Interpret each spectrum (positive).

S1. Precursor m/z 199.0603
74.097 97
85.028 96 C4H5O2+
86.060 65
88.968 67
95.049 255 C6H7O+
114.066 109
123.044 240 C7H7O2+
125.003 77
128.951 339
131.974 86
135.946 104
136.076 76
137.060 80 C8H9O2+
140.047 999 C7H8O3+•
146.961 120
154.086 78
155.070 236 C8H11O3+
158.961 133
164.070 169
165.055 157
182.081 87
183.065 125
Result: C9H11O5+; most likely C9H10O5 as [M+H]+. No structure assigned. Likely class: Benzene and substituted derivatives. (p = 0.98). tR 56 s.
Chance of each structure for C9H10O5 [M+H]+: Syringic acid, COc1cc(C(=O)O)cc(OC)c1O: 0.15 | 3-Hydroxy-4,5-dimethoxybenzoic acid, COc1cc(C(=O)O)cc(O)c1OC: 0.10 | other: 0.75

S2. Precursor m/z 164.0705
55.018 148 C3H3O+
69.034 163 C4H5O+
73.029 999 C3H5O2+
80.945 82
83.049 79 C5H7O+
85.028 250 C4H5O2+
97.029 83 C5H5O2+
101.060 968
108.044 171 C6H6NO+
116.966 245
117.966 107
119.016 99
119.086 99
120.081 724 C8H10N+
123.044 108 C7H7O2+
136.076 636 C8H10NO+
139.982 387
140.982 100
141.979 272
142.979 107
146.060 223 C9H8NO+
164.071 426 precursor
Result: Ion formula C9H10NO2+; adduct and structure open. (p = 1.00). tR 54 s.

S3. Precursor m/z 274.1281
55.055 65 C4H7+
70.065 102 C4H8N+
72.081 70 C4H10N+
96.044 71 C5H6NO+
100.076 110 C5H10NO+
101.060 159 C5H9O2+
112.076 124 C6H10NO+
116.071 58 C5H10NO2+
128.071 86 C6H10NO2+
150.091 67 C9H12NO+
156.102 119 C8H14NO2+
174.076 80 C7H12NO4+
184.097 53 C9H14NO3+
196.097 158 C10H14NO3+
211.108 78
214.107 63 C10H16NO4+
229.064 75
232.118 85 C10H18NO5+
238.107 111 C12H16NO4+
256.117 472 C12H18NO5+
257.059 100
274.128 999 precursor
Result: Ion formula C12H20NO6+; adduct and structure open. (p = 0.99). tR 65 s.

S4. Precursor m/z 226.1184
55.055 55 C4H7+
69.034 30
87.044 85 C4H7O2+
101.060 78 C5H9O2+
126.055 211 C6H8NO2+
136.076 33
140.082 159 C6H10N3O+
190.098 46 C10H12N3O+
208.108 999 C10H14N3O2+
209.093 36
209.112 95
226.119 814 precursor
Result: C10H16N3O3+; most likely C10H15N3O3 as [M+H]+. No structure assigned. (p = 0.96). tR 66 s.
Chance of each structure for C10H15N3O3 [M+H]+: O=C(O)CCCn1nc2n(c1=O)CCCC2: 0.07 | 4-[(4-methoxy-6-methylpyrimidin-2-yl)amino]butanoic acid, COc1cc(C)nc(NCCCC(=O)O)n1: 0.07 | other: 0.86

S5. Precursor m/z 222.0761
55.055 125 C4H7+
68.050 98 C4H6N+
84.045 112 C4H6NO+
101.060 209 C5H9O2+
108.044 146 C6H6NO+
109.028 483 C6H5O2+
113.964 110
120.081 777 C8H10N+
122.060 241 C7H8NO+
134.060 147 C8H8NO+
141.959 158
148.076 302 C9H10NO+
155.975 264
165.055 326 C9H9O3+
166.086 380 C9H12NO2+
176.071 700 C10H10NO2+
177.102 107
177.956 136
194.081 211 C10H12NO3+
200.973 232
204.063 140
222.076 999 precursor
Result: Ion formula C11H12NO4+; adduct and structure open. (p = 0.99). tR 53 s.

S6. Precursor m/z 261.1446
70.065 126
72.081 47
84.044 273 C4H6NO+
86.096 999 C5H12N+
87.100 38
107.086 52
109.028 41
112.087 33
125.096 51
126.055 43
130.050 157 C5H8NO3+
132.102 543 C6H14NO2+
133.105 49
143.107 136
151.076 40
164.930 100
167.082 37
170.118 43 C9H16NO2+
198.113 150 C10H16NO3+
200.071 41
244.117 121 C11H18NO5+
261.145 168 precursor
Result: Tentative: gamma-Glutamylleucine (C11H20N2O5, [M+H]+), CC(C)CC(NC(=O)CCC(N)C(=O)O)C(=O)O, or a close isomer. Compound class: Organic acids and derivatives > Carboxylic acids and derivatives. tR 59 s.

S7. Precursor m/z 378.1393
85.028 101 C4H5O2+
95.049 63 C6H7O+
97.028 33
123.044 105 C7H7O2+
127.039 32
140.047 498 C7H8O3+•
141.051 32
155.070 702 C8H11O3+
156.073 81
180.087 49 C6H14NO5+
181.050 85 C9H9O4+
199.060 999 C9H11O5+
200.064 103
Result: Glucosyringic acid, COc1cc(C(=O)O)cc(OC)c1OC1OC(CO)C(O)C(O)C1O or a close isomer (C15H20O10, [M+NH4]+). Likely class: Tannins. (p = 0.94). tR 57 s.
Chance of each structure for C15H20O10 [M+NH4]+: Glucosyringic acid, COc1cc(C(=O)O)cc(OC)c1OC1OC(CO)C(O)C(O)C1O: 0.40 | Benzoic acid + 1O, 2MeO, O-Hex, COc1cc(C(=O)OC2OC(CO)C(O)C(O)C2O)cc(OC)c1O: 0.12 | other: 0.48

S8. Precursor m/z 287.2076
60.056 289
70.065 224 C4H8N+
72.081 185 C4H10N+
84.081 52 C5H10N+
90.977 39
107.049 38 C7H7O+
112.087 46 C5H10N3+
114.103 125 C5H12N3+
116.071 64 C5H10NO2+
130.098 228 C5H12N3O+
158.092 134 C6H12N3O2+
182.154 561 C11H20NO+
183.157 106
184.170 282 C11H22NO+
185.173 40
228.159 188 C12H22NO3+
230.048 73
252.170 59 C13H22N3O2+
261.054 98
270.181 134 C13H24N3O3+
271.108 161
287.208 999 precursor
Result: C13H27N4O3+; most likely C13H26N4O3 as [M+H]+. No structure assigned. Likely class: Carboxylic acids and derivatives. (p = 0.96). tR 63 s.

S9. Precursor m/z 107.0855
65.039 85 C5H5+
67.055 67 C5H7+
79.054 999 C6H7+
80.050 35
80.058 58
86.006 46
91.054 947 C7H7+
92.057 71
92.062 37
95.049 81
97.008 96
105.070 370
107.085 894 precursor
Result: Ion formula C8H11+; adduct and structure open. (p = 1.00). tR 55 s.

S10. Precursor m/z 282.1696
55.055 9
70.065 8
84.081 14 C5H10N+
87.044 155 C4H7O2+
91.889 8
99.987 8
101.060 16 C5H9O2+
130.087 11 C6H12NO2+
134.096 22 C9H12N+
140.071 11 C7H10NO2+
165.102 16
165.115 23
196.133 246 C11H18NO2+
197.137 39
209.105 18
220.133 11 C13H18NO2+
222.076 10
251.151 12
265.118 13
266.138 16 C14H20NO4+
266.186 15
282.170 999 precursor
Result: Ion formula C15H24NO4+; adduct and structure open. (p = 0.99). tR 53 s.

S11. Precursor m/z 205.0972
118.065 83 C8H8N+
132.081 46 C9H10N+
144.081 138 C10H10N+
146.060 837 C9H8NO+
147.063 88
159.092 82 C10H11N2+
170.060 40 C11H8NO+
188.071 999 C11H10NO2+
189.074 148
Result: Putatively Tryptophan (C11H12N2O2, [M+H]+): NC(Cc1c[nH]c2ccccc12)C(=O)O Could also be O=C(O)CNCc1c[nH]c2ccccc12. Class: Organoheterocyclic compounds / Indoles and derivatives. tR 59 s.

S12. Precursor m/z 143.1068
55.055 153 C4H7+
57.070 124 C4H9+
67.054 43 C5H7+
69.034 99 C4H5O+
69.070 34
71.049 999 C4H7O+
72.053 56
73.065 146 C4H9O+
81.070 57 C6H9+
83.049 111 C5H7O+
83.086 130 C6H11+
84.960 297
85.065 550 C5H9O+
97.101 248 C7H13+
102.970 39
107.085 640 C8H11+
108.089 56
120.024 71
122.019 34
125.096 440 C8H13O+
126.099 41
143.107 172 precursor
Result: Ion formula C8H15O2+; adduct and structure open. (p = 1.00). tR 52 s.

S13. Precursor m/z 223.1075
55.055 56 C4H7+
73.029 44
99.044 56
101.060 83 C5H9O2+
108.044 81 C6H6NO+
120.081 999 C8H10N+
121.084 82
137.964 53
141.959 87
155.975 164
156.983 55
161.107 156
165.055 238 C9H9O3+
166.086 645 C9H12NO2+
167.089 61
172.952 50
177.102 252 C10H13N2O+
177.956 114
183.099 74
200.973 155
207.113 577
223.108 55 precursor
Result: Level 3: C11H14N2O3 | [M+H]+ | Glycyl-L-phenylalanine or isomer | NCC(=O)NC(Cc1ccccc1)C(=O)O. tR 56 s.

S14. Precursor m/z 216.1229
72.081 235 C4H10N+
84.044 129 C4H6NO+
84.081 98 C5H10N+
86.096 185 C5H12N+
98.060 188 C5H8NO+
99.044 429 C5H7O2+
100.076 999 C5H10NO+
101.060 91 C5H9O2+
101.071 190
112.076 166 C6H10NO+
114.055 118 C5H8NO2+
118.086 109 C5H12NO2+
126.055 104 C6H8NO2+
152.107 582 C9H14NO+
156.102 118 C8H14NO2+
172.043 86
176.972 127
180.102 356 C10H14NO2+
181.086 84 C10H13O3+
198.113 170 C10H16NO3+
200.128 240
216.123 116 precursor
Result: C10H18NO4+; most likely C10H17NO4 as [M+H]+. No structure assigned. (p = 0.93). tR 64 s.
Chance of each structure for C10H17NO4 [M+H]+: 3-methyl-2-(4-oxopentanoylamino)butanoic acid, CC(=O)CCC(=O)NC(C(=O)O)C(C)C: 0.44 | other: 0.56

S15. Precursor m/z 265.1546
55.055 48 C4H7+
59.050 8
83.049 10 C5H7O+
84.081 9
101.060 43 C5H9O2+
122.071 68
123.092 14 C7H11N2+
144.048 21
165.102 240 C9H13N2O+
166.086 8
166.106 22
207.113 9
220.108 16
248.113 19
248.164 20
249.087 13
249.123 8
265.154 999 precursor
Result: Ion formula C14H21N2O3+; adduct and structure open. (p = 0.99). tR 44 s.

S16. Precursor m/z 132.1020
69.070 97 C5H9+
72.937 136
74.024 49 C2H4NO2+
86.096 999 C5H12N+
87.100 58
88.039 38
90.948 37
113.964 104
122.019 35
132.102 73 precursor
Result: C6H14NO2+; most likely C6H13NO2 as [M+H]+. No structure assigned. Likely class: Carboxylic acids and derivatives. (p = 0.99). tR 47 s.
Chance of each structure for C6H13NO2 [M+H]+: Leucine, CC(C)CC(N)C(=O)O: 0.23 | Isoleucine, CCC(C)C(N)C(=O)O: 0.12 | Norleucine, CCCCC(N)C(=O)O: 0.05 | other: 0.60

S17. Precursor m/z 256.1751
89.060 999 C4H9O2+ from *CCOCCO
90.063 51
100.076 60
133.086 577 C6H13O3+ from *CCOCCOCCO
134.089 40
151.096 49 C6H15O4+ from *OCCOCCOCCO
177.112 72 C8H17O4+ from *CCOCCOCCOCCO
195.123 33
239.149 591 C10H23O6+
240.152 77
Result: Best structure, with high confidence: pentaethylene glycol, OCCOCCOCCOCCOCCO (C10H22O6, [M+NH4]+). Likely class: Organooxygen compounds. (p = 0.90). tR 56 s.
Chance of each structure for C10H22O6 [M+NH4]+: pentaethylene glycol, OCCOCCOCCOCCOCCO: 0.90 | other: 0.10

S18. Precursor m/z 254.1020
55.055 137 C4H7+
59.050 33
70.065 37
83.049 68 C5H7O+
87.044 71 C4H7O2+
89.060 383 C4H9O2+
101.060 306 C5H9O2+
103.039 57 C4H7O3+
112.039 47 C5H6NO2+
133.086 241 C6H13O3+
136.076 99 C8H10NO+
140.034 832 C6H6NO3+
141.038 48
154.050 999 C7H8NO3+
155.053 63
192.066 164 C10H10NO3+
196.061 41 C9H10NO4+
208.097 50 C11H14NO3+
235.144 43
236.128 67
239.149 222
254.102 211 precursor
Result: C12H16NO5+; most likely C12H15NO5 as [M+H]+. No structure assigned. (p = 0.97). tR 64 s.

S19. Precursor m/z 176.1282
55.935 46
81.070 60 C6H9+
88.968 43
95.085 42 C7H11+
97.065 711 C6H9O+
98.068 59
99.080 61 C6H11O+
106.992 96
123.080 48 C8H11O+
125.003 117
128.951 159
135.946 68
141.091 999 C8H13O2+
142.094 97
146.961 55
158.003 43
159.101 32
172.952 51
Result: C8H18NO3+; most likely C8H14O3 as [M+NH4]+. No structure assigned. (p = 0.97). tR 68 s.
Chance of each structure for C8H14O3 [M+NH4]+: 5-ethyl-5-[(1R)-1-hydroxyethyl]oxolan-2-one, CCC1(C(C)O)CCC(=O)O1: 0.05 | 4-ethyl-5-oxohexanoic acid, CCC(CCC(=O)O)C(C)=O: 0.05 | 6-(1-hydroxyethyl)-5-methyloxan-2-one, CC(O)C1OC(=O)CCC1C: 0.04 | other: 0.86

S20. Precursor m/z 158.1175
55.935 48
97.008 38
106.992 89
112.112 140 C7H14N+
113.964 156
125.003 91
128.951 81
131.974 39
135.946 41
140.107 999 C8H14NO+
141.110 93
158.117 371 precursor
Result: Ion formula C8H16NO2+; adduct and structure open. (p = 1.00). tR 60 s.

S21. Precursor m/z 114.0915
55.055 27
69.070 758 C5H9+
70.065 32 C4H8N+
72.937 191
73.047 25
73.065 105 C4H9O+
79.054 57 C6H7+
90.948 60
91.057 40
96.081 45 C6H10N+
97.065 52 C6H9O+
114.091 999 precursor
Result: Ion formula C6H12NO+; adduct and structure open. (p = 1.00). tR 48 s.

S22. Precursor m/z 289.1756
55.055 32 C4H7+
70.065 17 C4H8N+
74.060 11 C3H8NO+
83.049 21 C5H7O+
84.081 13 C5H10N+
86.060 14 C4H8NO+
86.096 14 C5H12N+
89.071 9
100.076 46 C5H10NO+
101.060 255 C5H9O2+
102.063 12
110.097 11 C7H12N+
111.044 41 C6H7O2+
118.086 27 C5H12NO2+
130.087 9
131.082 32 C5H11N2O2+
132.102 13 C6H14NO2+
144.102 18 C7H14NO2+
159.076 19 C6H11N2O3+
189.124 53 C8H17N2O3+
190.086 9
289.176 999 precursor
Result: Ion formula C13H25N2O5+; adduct and structure open. (p = 1.00). tR 45 s.

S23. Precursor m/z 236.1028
87.044 40 C4H7O2+
148.076 25
150.066 71 C7H8N3O+
192.066 394 C10H10NO3+
200.082 24
218.092 695 C11H12N3O2+
219.096 82
236.103 999 precursor
Result: C11H14N3O3+; most likely C11H13N3O3 as [M+H]+. No structure assigned. (p = 0.96). tR 58 s.
Chance of each structure for C11H13N3O3 [M+H]+: 4-[(2-oxo-1,3-dihydrobenzimidazol-5-yl)amino]butanoic acid, O=C(O)CCCNc1ccc2[nH]c(=O)[nH]c2c1: 0.49 | other: 0.51

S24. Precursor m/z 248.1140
70.065 31 C4H8N+
84.081 25 C5H10N+
85.065 45 C5H9O+
86.096 21
88.039 24 C3H6NO2+
100.076 23 C5H10NO+
104.053 24
112.076 77 C6H10NO+
116.071 34 C5H10NO2+
124.087 47 C6H10N3+
150.055 24 C8H8NO2+
154.086 34 C8H12NO2+
156.102 118
167.107 28
172.097 24
184.097 44
188.092 24 C9H10N5+
202.107 41
218.104 33 C10H12N5O+
224.927 57
230.103 157 C11H12N5O+
248.114 999 precursor
Result: C11H14N5O2+; most likely C11H13N5O2 as [M+H]+. No structure assigned. (p = 0.86). tR 49 s.

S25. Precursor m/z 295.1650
55.055 401 C4H7+
58.066 36 C3H8N+
59.050 42 C3H7O+
70.065 43 C4H8N+
83.049 136 C5H7O+
84.081 27 C5H10N+
86.096 135 C5H12N+
91.889 32
101.060 574 C5H9O2+
102.063 28
103.039 41 C4H7O3+
120.081 67 C8H10N+
149.107 228 C9H13N2+
164.093 37
177.102 450 C10H13N2O+
178.106 32
195.113 314 C10H15N2O2+
196.116 33
197.038 56
218.079 29
278.101 37
295.165 999 precursor
Result: Ion formula C15H23N2O4+; adduct and structure open. (p = 0.95). tR 63 s.

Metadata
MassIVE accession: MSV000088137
